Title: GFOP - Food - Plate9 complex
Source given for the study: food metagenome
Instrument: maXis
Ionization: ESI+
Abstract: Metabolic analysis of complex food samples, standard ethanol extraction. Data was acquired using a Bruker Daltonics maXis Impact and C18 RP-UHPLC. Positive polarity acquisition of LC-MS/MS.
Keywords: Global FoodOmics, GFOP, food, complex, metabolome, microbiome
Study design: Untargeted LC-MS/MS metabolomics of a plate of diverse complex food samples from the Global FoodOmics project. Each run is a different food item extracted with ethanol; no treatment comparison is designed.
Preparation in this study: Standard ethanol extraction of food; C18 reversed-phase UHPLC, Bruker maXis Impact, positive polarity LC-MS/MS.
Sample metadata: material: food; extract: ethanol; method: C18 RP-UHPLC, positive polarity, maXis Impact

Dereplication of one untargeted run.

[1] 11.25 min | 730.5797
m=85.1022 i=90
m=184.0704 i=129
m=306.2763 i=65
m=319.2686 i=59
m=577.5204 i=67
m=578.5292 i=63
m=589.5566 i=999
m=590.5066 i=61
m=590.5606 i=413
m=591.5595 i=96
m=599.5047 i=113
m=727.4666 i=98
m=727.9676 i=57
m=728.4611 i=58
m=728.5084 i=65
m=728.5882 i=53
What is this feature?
The ion is C41H81NO7P+.
Peak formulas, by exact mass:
  306.2763: C20H36NO+
  578.5292: C40H68NO+
  589.5566: C39H73O3+

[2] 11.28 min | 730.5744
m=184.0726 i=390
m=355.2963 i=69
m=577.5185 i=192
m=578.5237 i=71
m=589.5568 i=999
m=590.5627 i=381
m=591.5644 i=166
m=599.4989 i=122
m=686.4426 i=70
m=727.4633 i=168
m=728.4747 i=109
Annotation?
The ion is C41H81NO7P+.
Peak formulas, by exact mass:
  355.2963: C25H39O+
  577.5185: C37H69O4+
  599.4989: C39H67O4+

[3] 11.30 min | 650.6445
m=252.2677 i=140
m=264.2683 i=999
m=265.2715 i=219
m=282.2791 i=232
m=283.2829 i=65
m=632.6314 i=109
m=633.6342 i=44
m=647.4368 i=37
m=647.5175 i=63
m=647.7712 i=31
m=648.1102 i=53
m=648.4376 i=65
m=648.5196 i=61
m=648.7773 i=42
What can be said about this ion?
Level 3: Cer 18:1;O2/24:0 | C42H83NO3 | [M+H]+. Double-bond positions are not determined.
Peak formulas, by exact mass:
  252.2677: C17H34N+
  264.2683: C18H34N+
  282.2791: C18H36NO+
  632.6314: C42H82NO2+ (H2O lost)
